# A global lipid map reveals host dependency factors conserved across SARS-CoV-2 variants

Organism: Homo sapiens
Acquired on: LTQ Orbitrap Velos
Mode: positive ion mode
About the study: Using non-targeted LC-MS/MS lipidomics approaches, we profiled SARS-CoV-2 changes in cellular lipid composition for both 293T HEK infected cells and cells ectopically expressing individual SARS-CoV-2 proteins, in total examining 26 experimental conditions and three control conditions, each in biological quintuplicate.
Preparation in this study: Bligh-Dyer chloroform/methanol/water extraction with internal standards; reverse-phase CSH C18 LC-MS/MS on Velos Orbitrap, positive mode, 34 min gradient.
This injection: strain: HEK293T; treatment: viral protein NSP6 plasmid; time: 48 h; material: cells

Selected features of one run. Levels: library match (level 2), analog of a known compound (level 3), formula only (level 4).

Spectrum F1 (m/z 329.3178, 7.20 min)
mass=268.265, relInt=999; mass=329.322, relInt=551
Composition C19H41N2O2+; not identified further. Confidence 0.96.
Chance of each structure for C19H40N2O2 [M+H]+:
  N,N-dimethyl-3-(tetradecanoylamino)propan-1-amine oxide, CCCCCCCCCCCCCC(=O)NCCC[N+](C)(C)[O-], p=0.37
  other, p=0.63
Peaks:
  268.265: C17H34NO+

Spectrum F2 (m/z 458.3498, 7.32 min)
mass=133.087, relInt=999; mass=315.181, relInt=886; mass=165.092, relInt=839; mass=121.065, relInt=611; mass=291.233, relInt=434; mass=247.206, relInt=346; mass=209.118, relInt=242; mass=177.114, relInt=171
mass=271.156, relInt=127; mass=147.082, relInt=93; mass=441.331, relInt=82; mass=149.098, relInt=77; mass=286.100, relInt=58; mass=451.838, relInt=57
Ion C25H48NO6+, likely [M+NH4]+ of C25H44O6; structure open. Confidence 0.99.
Chance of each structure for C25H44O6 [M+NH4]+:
  CCCCCCC(C)(C)c1ccc(OCCOCCOCCOCCOCCO)cc1, p=0.43
  CCCCCCCCCc1ccc(OCCOCCOCCOCCOCCO)cc1, p=0.11
  CCCCCC(C)(CC)c1ccc(OCCOCCOCCOCCOCCO)cc1, p=0.04
  CCC(C)CCC(CC)c1ccc(OCCOCCOCCOCCOCCO)cc1, p=0.04
  other, p=0.38
Peaks:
  121.065: C8H9O+
  147.082: C10H11O+
  149.098: C10H13O+
  165.092: C10H13O2+
  209.118: C12H17O3+
  247.206: C17H27O+
  271.156: C14H23O5+
  315.181: C16H27O6+

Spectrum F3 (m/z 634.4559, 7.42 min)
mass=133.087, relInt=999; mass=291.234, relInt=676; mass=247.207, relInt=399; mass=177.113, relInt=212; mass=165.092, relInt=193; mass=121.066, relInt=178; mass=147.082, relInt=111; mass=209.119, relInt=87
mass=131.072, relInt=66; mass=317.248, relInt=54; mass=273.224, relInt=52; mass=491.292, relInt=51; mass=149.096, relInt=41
[M+NH4]+ of C33H60O10: Nonoxynol-9, CCCCCCCCCc1ccc(OCCOCCOCCOCCOCCOCCOCCOCCOCCO)cc1, or an isomer much like it. Confidence 0.99.
Chance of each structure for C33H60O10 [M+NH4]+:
  Nonoxynol-9, CCCCCCCCCc1ccc(OCCOCCOCCOCCOCCOCCOCCOCCOCCO)cc1, p=0.38
  CCC(C)CC(C)(CC)c1ccc(OCCOCCOCCOCCOCCOCCOCCOCCOCCO)cc1, p=0.06
  CCC(C)CCC(CC)c1ccc(OCCOCCOCCOCCOCCOCCOCCOCCOCCO)cc1, p=0.05
  CCCCCCC(C)(C)c1ccc(OCCOCCOCCOCCOCCOCCOCCOCCOCCO)cc1, p=0.04
  other, p=0.47
Peaks:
  121.066: C8H9O+
  131.072: C6H11O3+
  133.087: C6H13O3+
  147.082: C10H11O+
  149.096: C10H13O+
  165.092: C10H13O2+
  177.113: C8H17O4+
  247.207: C17H27O+
  291.234: C19H31O2+
  317.248: C21H33O2+

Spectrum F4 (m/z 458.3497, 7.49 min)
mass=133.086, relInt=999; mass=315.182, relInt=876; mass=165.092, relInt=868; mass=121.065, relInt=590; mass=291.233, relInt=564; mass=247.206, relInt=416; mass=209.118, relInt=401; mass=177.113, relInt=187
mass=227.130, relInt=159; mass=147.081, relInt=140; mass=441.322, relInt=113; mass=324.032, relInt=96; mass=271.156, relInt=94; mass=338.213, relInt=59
Ion C25H48NO6+, likely [M+NH4]+ of C25H44O6; structure open. Confidence 1.00.
Chance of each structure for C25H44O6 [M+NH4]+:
  CCCCCCC(C)(C)c1ccc(OCCOCCOCCOCCOCCO)cc1, p=0.43
  CCCCCCCCCc1ccc(OCCOCCOCCOCCOCCO)cc1, p=0.11
  CCCCCC(C)(CC)c1ccc(OCCOCCOCCOCCOCCO)cc1, p=0.04
  CCC(C)CCC(CC)c1ccc(OCCOCCOCCOCCOCCO)cc1, p=0.04
  other, p=0.38
Peaks:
  121.065: C8H9O+
  147.081: C10H11O+
  165.092: C10H13O2+
  209.118: C12H17O3+
  247.206: C17H27O+
  271.156: C14H23O5+
  315.182: C16H27O6+
  441.322: C25H45O6+

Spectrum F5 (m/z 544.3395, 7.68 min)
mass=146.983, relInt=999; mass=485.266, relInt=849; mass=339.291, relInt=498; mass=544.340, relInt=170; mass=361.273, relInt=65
Ion C26H52NNaO7P+, likely [M+Na]+ of C26H52NO7P; structure open. Confidence 0.99.
Peaks:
  146.983: C2H5NaO4P+
  339.291: C21H39O3+
  361.273: C21H38NaO3+
  485.266: C23H43NaO7P+
  544.340: C26H52NNaO7P+ (precursor)

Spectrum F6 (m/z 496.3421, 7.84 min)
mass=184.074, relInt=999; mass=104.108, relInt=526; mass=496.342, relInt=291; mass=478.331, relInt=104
Fragments are those of a lysophosphatidylcholine. Mass fits LPC 16:0, C24H50NO7P, as [M+H]+. Branching and the place of the chain on the backbone are not determined.
Peaks:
  104.108: C5H14NO+
  184.074: C5H15NO4P+
  478.331: C24H49NO6P+
  496.342: C24H51NO7P+ (precursor)

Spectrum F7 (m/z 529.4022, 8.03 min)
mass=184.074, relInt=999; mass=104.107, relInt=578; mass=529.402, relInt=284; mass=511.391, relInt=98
The ion is best explained as C32H53N2O4+.
Peaks:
  104.107: C5H14NO+
  184.074: C9H12O4+•
  511.391: C32H51N2O3+
  529.402: C32H53N2O4+ (precursor)

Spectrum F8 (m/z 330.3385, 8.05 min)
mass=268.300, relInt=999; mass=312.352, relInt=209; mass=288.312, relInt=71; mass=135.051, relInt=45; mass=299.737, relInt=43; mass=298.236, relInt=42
Composition C20H44NO2+; not identified further. Confidence 0.95.
Peaks:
  268.300: C18H38N+

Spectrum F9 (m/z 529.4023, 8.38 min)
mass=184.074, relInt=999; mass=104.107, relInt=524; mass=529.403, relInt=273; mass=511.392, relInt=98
Formula only (level 4): ion C32H53N2O4+; adduct uncertain.
Peaks:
  104.107: C5H14NO+
  184.074: C9H12O4+•
  511.392: C32H51N2O3+
  529.403: C32H53N2O4+ (precursor)

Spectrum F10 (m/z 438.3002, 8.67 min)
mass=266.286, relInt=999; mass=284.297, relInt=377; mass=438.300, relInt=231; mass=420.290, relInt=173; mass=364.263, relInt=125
C21H44NO6P, seen as [M+H]+: LPE O-16:1. Double-bond position and branching are not determined.
Peaks:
  266.286: C18H36N+
  284.297: C18H38NO+
  364.263: C18H39NO4P+
  420.290: C21H43NO5P+
  438.300: C21H45NO6P+ (precursor)

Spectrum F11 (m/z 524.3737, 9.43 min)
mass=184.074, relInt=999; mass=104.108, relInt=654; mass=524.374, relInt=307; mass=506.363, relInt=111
Lipid: LPC 18:0 (C26H54NO7P, [M+H]+). The spectrum gives chain length, not branching or attachment site.
Peaks:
  104.108: C5H14NO+
  184.074: C5H15NO4P+
  506.363: C26H53NO6P+
  524.374: C26H55NO7P+ (precursor)

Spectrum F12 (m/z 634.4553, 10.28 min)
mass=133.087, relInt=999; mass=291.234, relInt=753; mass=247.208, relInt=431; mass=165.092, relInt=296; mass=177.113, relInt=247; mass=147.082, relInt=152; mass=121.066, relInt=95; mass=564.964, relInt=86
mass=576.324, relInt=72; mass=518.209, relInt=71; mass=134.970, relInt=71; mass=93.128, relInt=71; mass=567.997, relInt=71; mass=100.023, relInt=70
[M+NH4]+ of C33H60O10: Nonoxynol-9, CCCCCCCCCc1ccc(OCCOCCOCCOCCOCCOCCOCCOCCOCCO)cc1, or an isomer much like it. Confidence 0.96.
Chance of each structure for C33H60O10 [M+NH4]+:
  Nonoxynol-9, CCCCCCCCCc1ccc(OCCOCCOCCOCCOCCOCCOCCOCCOCCO)cc1, p=0.32
  CCC(C)CC(C)(CC)c1ccc(OCCOCCOCCOCCOCCOCCOCCOCCOCCO)cc1, p=0.06
  CCC(C)CCC(CC)c1ccc(OCCOCCOCCOCCOCCOCCOCCOCCOCCO)cc1, p=0.05
  CCCCCCC(C)(C)c1ccc(OCCOCCOCCOCCOCCOCCOCCOCCOCCO)cc1, p=0.04
  other, p=0.53
Peaks:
  121.066: C8H9O+
  133.087: C6H13O3+
  165.092: C10H13O2+
  177.113: C8H17O4+
  247.208: C17H27O+
  291.234: C19H31O2+

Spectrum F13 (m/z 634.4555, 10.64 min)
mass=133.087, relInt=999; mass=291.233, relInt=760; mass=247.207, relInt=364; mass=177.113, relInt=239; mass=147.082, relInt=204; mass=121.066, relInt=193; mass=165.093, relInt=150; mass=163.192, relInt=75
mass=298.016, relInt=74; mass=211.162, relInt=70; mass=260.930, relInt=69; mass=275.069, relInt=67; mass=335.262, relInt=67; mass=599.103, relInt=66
[M+NH4]+ of C33H60O10: Nonoxynol-9, CCCCCCCCCc1ccc(OCCOCCOCCOCCOCCOCCOCCOCCOCCO)cc1, or an isomer much like it. Confidence 0.96.
Chance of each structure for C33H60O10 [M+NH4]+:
  Nonoxynol-9, CCCCCCCCCc1ccc(OCCOCCOCCOCCOCCOCCOCCOCCOCCO)cc1, p=0.32
  CCC(C)CC(C)(CC)c1ccc(OCCOCCOCCOCCOCCOCCOCCOCCOCCO)cc1, p=0.06
  CCC(C)CCC(CC)c1ccc(OCCOCCOCCOCCOCCOCCOCCOCCOCCO)cc1, p=0.05
  CCCCCCC(C)(C)c1ccc(OCCOCCOCCOCCOCCOCCOCCOCCOCCO)cc1, p=0.04
  other, p=0.53
Peaks:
  121.066: C8H9O+
  133.087: C6H13O3+
  147.082: C10H11O+
  165.093: C10H13O2+
  177.113: C8H17O4+
  247.207: C17H27O+
  291.233: C19H31O2+

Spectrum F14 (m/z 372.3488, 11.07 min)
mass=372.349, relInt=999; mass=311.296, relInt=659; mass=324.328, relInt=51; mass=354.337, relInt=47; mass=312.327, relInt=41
Composition C22H46NO3+; not identified further. Confidence 1.00.
Peaks:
  311.296: C20H39O2+
  312.327: C20H42NO+
  324.328: C21H42NO+
  354.337: C22H44NO2+
  372.349: C22H46NO3+ (precursor)

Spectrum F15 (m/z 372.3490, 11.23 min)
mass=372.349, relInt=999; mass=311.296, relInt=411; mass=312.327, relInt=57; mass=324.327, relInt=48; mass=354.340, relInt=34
Ion C22H46NO3+, likely [M+H]+ of C22H45NO3; structure open. Confidence 0.73.
Chance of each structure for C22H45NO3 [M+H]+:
  N,N-bis(2-hydroxyethyl)octadecanamide, CCCCCCCCCCCCCCCCCC(=O)N(CCO)CCO, p=0.17
  2-(2-hydroxyethylamino)ethyl octadecanoate, CCCCCCCCCCCCCCCCCC(=O)OCCNCCO, p=0.07
  other, p=0.76
Peaks:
  311.296: C20H39O2+
  312.327: C20H42NO+
  324.327: C21H42NO+
  354.340: C22H44NO2+
  372.349: C22H46NO3+ (precursor)

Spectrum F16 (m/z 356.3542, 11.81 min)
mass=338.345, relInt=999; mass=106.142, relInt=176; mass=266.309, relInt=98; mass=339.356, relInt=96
Composition C22H46NO2+; not identified further. Confidence 0.99.
Chance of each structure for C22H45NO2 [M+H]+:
  N-butyl-12-hydroxyoctadecanamide, CCCCCCC(O)CCCCCCCCCCC(=O)NCCCC, p=0.07
  6-(hexadecylamino)hexanoic acid, CCCCCCCCCCCCCCCCNCCCCCC(=O)O, p=0.04
  other, p=0.89
Peaks:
  338.345: C22H44NO+

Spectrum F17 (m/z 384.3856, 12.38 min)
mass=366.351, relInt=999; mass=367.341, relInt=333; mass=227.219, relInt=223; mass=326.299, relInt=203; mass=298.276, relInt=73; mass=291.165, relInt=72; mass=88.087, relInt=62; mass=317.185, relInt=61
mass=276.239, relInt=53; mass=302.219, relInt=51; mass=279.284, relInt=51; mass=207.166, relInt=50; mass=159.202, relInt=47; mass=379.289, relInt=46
Composition C24H50NO2+; not identified further. Confidence 0.93.
Peaks:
  298.276: C18H36NO2+

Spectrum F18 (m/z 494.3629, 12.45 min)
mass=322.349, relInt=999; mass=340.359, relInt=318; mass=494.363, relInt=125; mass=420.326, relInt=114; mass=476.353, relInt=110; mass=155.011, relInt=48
[M+H]+ of LPE O-20:1, C25H52NO6P. Confidence 0.91.
Peaks:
  155.011: C3H8O5P+
  322.349: C22H44N+
  340.359: C22H46NO+
  420.326: C22H47NO4P+
  476.353: C25H51NO5P+
  494.363: C25H53NO6P+ (precursor)

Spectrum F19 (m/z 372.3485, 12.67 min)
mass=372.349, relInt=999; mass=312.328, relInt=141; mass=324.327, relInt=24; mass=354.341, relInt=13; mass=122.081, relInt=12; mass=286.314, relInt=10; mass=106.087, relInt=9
Composition C22H46NO3+; not identified further. Confidence 1.00.
Chance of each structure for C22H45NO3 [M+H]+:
  N,N-bis(2-hydroxyethyl)octadec-9-en-1-amine oxide, CCCCCCCCC=CCCCCCCCC[N+]([O-])(CCO)CCO, p=0.24
  other, p=0.76
Peaks:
  106.087: C4H12NO2+
  122.081: C4H12NO3+
  312.328: C20H42NO+
  324.327: C21H42NO+
  372.349: C22H46NO3+ (precursor)

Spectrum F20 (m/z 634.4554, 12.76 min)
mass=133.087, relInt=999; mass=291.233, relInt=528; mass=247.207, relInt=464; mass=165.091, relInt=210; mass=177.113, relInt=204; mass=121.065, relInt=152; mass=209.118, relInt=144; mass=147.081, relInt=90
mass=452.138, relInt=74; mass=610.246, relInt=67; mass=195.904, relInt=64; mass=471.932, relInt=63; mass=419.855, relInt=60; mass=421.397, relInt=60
[M+NH4]+ of C33H60O10: Nonoxynol-9, CCCCCCCCCc1ccc(OCCOCCOCCOCCOCCOCCOCCOCCOCCO)cc1, or an isomer much like it. Confidence 0.96.
Chance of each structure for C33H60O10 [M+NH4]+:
  Nonoxynol-9, CCCCCCCCCc1ccc(OCCOCCOCCOCCOCCOCCOCCOCCOCCO)cc1, p=0.32
  CCC(C)CC(C)(CC)c1ccc(OCCOCCOCCOCCOCCOCCOCCOCCOCCO)cc1, p=0.06
  CCC(C)CCC(CC)c1ccc(OCCOCCOCCOCCOCCOCCOCCOCCOCCO)cc1, p=0.05
  CCCCCCC(C)(C)c1ccc(OCCOCCOCCOCCOCCOCCOCCOCCOCCO)cc1, p=0.04
  other, p=0.53
Peaks:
  121.065: C8H9O+
  133.087: C6H13O3+
  147.081: C10H11O+
  165.091: C10H13O2+
  177.113: C8H17O4+
  209.118: C12H17O3+
  247.207: C17H27O+
  291.233: C19H31O2+

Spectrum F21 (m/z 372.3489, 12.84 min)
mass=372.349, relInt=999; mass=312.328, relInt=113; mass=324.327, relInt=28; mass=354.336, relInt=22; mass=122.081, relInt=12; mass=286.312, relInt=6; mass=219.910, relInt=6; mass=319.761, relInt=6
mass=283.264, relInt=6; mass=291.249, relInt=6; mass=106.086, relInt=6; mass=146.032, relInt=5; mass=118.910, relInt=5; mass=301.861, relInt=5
Composition C22H46NO3+; not identified further. Confidence 1.00.
Chance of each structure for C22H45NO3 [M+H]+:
  N,N-bis(2-hydroxyethyl)octadec-9-en-1-amine oxide, CCCCCCCCC=CCCCCCCCC[N+]([O-])(CCO)CCO, p=0.24
  other, p=0.76
Peaks:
  106.086: C4H12NO2+
  122.081: C4H12NO3+
  283.264: C18H35O2+
  286.312: C18H40NO+
  312.328: C20H42NO+
  324.327: C21H42NO+
  372.349: C22H46NO3+ (precursor)

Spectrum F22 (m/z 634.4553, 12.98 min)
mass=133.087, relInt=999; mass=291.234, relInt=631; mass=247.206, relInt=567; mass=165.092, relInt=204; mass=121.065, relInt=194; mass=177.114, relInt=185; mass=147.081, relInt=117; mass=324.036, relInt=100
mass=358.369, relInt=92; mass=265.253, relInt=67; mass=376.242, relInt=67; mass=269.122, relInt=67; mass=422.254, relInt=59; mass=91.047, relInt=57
[M+NH4]+ of C33H60O10: Nonoxynol-9, CCCCCCCCCc1ccc(OCCOCCOCCOCCOCCOCCOCCOCCOCCO)cc1, or an isomer much like it. Confidence 0.97.
Chance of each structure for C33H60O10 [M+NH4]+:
  Nonoxynol-9, CCCCCCCCCc1ccc(OCCOCCOCCOCCOCCOCCOCCOCCOCCO)cc1, p=0.32
  CCC(C)CC(C)(CC)c1ccc(OCCOCCOCCOCCOCCOCCOCCOCCOCCO)cc1, p=0.06
  CCC(C)CCC(CC)c1ccc(OCCOCCOCCOCCOCCOCCOCCOCCOCCO)cc1, p=0.05
  CCCCCCC(C)(C)c1ccc(OCCOCCOCCOCCOCCOCCOCCOCCOCCO)cc1, p=0.04
  other, p=0.53
Peaks:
  121.065: C8H9O+
  133.087: C6H13O3+
  147.081: C10H11O+
  165.092: C10H13O2+
  177.114: C8H17O4+
  247.206: C17H27O+
  291.234: C19H31O2+
  358.369: C22H48NO2+

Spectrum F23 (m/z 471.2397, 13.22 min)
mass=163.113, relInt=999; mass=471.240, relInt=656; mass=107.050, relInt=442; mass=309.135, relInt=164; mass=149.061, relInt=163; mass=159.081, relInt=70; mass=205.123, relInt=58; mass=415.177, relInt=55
Composition C27H35O7+; not identified further. Confidence 0.97.
Peaks:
  107.050: C7H7O+
  149.061: C9H9O2+
  159.081: C11H11O+
  163.113: C11H15O+
  205.123: C13H17O2+
  309.135: C16H21O6+
  415.177: C23H27O7+
  471.240: C27H35O7+ (precursor)

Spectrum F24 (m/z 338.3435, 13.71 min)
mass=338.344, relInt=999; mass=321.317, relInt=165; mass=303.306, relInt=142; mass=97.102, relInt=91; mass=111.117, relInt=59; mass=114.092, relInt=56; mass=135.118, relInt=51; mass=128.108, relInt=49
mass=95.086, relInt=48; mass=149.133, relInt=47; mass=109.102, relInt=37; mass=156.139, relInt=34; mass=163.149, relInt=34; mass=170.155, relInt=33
[M+H]+ of FA 22:1 amide, C22H43NO; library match, given at the level the spectrum supports.
Peaks:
  97.102: C7H13+
  109.102: C8H13+
  111.117: C8H15+
  114.092: C6H12NO+
  128.108: C7H14NO+
  135.118: C10H15+
  149.133: C11H17+
  156.139: C9H18NO+
  163.149: C12H19+
  170.155: C10H20NO+
  303.306: C22H39+
  321.317: C22H41O+
  338.344: C22H44NO+ (precursor)

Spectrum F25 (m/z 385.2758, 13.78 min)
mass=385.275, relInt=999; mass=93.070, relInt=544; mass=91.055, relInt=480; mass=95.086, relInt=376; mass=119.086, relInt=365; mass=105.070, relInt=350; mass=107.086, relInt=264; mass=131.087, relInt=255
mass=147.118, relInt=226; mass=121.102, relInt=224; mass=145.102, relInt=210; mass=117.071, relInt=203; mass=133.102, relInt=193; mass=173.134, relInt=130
Composition C25H37O3+; not identified further. Confidence 1.00.
Peaks:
  91.055: C7H7+
  93.070: C7H9+
  95.086: C7H11+
  105.070: C8H9+
  107.086: C8H11+
  117.071: C9H9+
  119.086: C9H11+
  121.102: C9H13+
  131.087: C10H11+
  133.102: C10H13+
  145.102: C11H13+
  147.118: C11H15+
  173.134: C13H17+
  385.275: C25H37O3+ (precursor)

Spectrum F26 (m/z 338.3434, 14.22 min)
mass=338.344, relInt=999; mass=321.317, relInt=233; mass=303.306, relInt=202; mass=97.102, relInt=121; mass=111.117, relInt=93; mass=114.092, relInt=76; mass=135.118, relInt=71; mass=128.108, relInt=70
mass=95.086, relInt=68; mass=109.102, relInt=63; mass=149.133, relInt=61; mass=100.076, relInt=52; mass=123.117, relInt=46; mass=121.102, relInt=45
C22H43NO, seen as [M+H]+: FA 22:1 amide.
Peaks:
  95.086: C7H11+
  97.102: C7H13+
  100.076: C5H10NO+
  109.102: C8H13+
  111.117: C8H15+
  114.092: C6H12NO+
  121.102: C9H13+
  123.117: C9H15+
  128.108: C7H14NO+
  135.118: C10H15+
  149.133: C11H17+
  303.306: C22H39+
  321.317: C22H41O+
  338.344: C22H44NO+ (precursor)

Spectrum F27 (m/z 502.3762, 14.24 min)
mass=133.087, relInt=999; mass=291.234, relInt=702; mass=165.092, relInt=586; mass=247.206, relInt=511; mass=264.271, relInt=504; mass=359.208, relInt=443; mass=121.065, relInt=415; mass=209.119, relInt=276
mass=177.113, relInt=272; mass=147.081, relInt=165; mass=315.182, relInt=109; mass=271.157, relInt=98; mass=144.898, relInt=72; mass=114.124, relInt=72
Composition C27H52NO7+; not identified further. Confidence 1.00.
Peaks:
  121.065: C8H9O+
  147.081: C10H11O+
  165.092: C10H13O2+
  209.119: C12H17O3+
  247.206: C17H27O+
  264.271: C18H34N+
  315.182: C16H27O6+
  359.208: C18H31O7+

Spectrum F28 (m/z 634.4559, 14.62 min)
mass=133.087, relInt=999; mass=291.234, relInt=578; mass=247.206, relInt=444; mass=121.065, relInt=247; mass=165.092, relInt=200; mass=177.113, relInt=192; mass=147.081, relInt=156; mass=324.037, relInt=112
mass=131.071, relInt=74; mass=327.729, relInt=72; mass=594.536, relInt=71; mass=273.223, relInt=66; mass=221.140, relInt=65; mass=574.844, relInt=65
[M+NH4]+ of C33H60O10: Nonoxynol-9, CCCCCCCCCc1ccc(OCCOCCOCCOCCOCCOCCOCCOCCOCCO)cc1, or an isomer much like it. Confidence 0.97.
Chance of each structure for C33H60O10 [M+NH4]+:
  Nonoxynol-9, CCCCCCCCCc1ccc(OCCOCCOCCOCCOCCOCCOCCOCCOCCO)cc1, p=0.32
  CCC(C)CC(C)(CC)c1ccc(OCCOCCOCCOCCOCCOCCOCCOCCOCCO)cc1, p=0.06
  CCC(C)CCC(CC)c1ccc(OCCOCCOCCOCCOCCOCCOCCOCCOCCO)cc1, p=0.05
  CCCCCCC(C)(C)c1ccc(OCCOCCOCCOCCOCCOCCOCCOCCOCCO)cc1, p=0.04
  other, p=0.53
Peaks:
  121.065: C8H9O+
  131.071: C6H11O3+
  133.087: C6H13O3+
  147.081: C10H11O+
  165.092: C10H13O2+
  177.113: C8H17O4+
  221.140: C10H21O5+
  273.223: C19H29O+
  291.234: C19H31O2+

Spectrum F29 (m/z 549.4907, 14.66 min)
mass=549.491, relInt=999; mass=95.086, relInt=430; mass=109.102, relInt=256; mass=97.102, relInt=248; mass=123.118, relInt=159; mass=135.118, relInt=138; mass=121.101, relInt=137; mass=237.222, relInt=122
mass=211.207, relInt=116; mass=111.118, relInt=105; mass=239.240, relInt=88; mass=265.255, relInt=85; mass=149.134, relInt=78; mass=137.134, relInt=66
Ion C35H65O4+, likely [M+H-H2O]+ of C35H66O5; structure open. Likely class: Glycerolipids. Confidence 0.90.
Peaks:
  95.086: C7H11+
  97.102: C7H13+
  109.102: C8H13+
  111.118: C8H15+
  121.101: C9H13+
  123.118: C9H15+
  135.118: C10H15+
  149.134: C11H17+
  211.207: C14H27O+
  237.222: C16H29O+
  265.255: C18H33O+
  549.491: C35H65O4+ (precursor)

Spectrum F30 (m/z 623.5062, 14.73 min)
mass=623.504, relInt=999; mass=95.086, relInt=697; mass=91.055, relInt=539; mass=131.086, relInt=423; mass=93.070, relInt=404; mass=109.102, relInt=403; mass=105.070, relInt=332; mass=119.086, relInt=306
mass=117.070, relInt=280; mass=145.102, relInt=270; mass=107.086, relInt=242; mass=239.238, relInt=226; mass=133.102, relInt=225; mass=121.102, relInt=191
Composition C41H67O4+; not identified further. Confidence 0.98.
Peaks:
  91.055: C7H7+
  93.070: C7H9+
  95.086: C7H11+
  105.070: C8H9+
  107.086: C8H11+
  109.102: C8H13+
  117.070: C9H9+
  119.086: C9H11+
  121.102: C9H13+
  131.086: C10H11+
  133.102: C10H13+
  145.102: C11H13+
  239.238: C16H31O+
  623.504: C41H67O4+ (precursor)
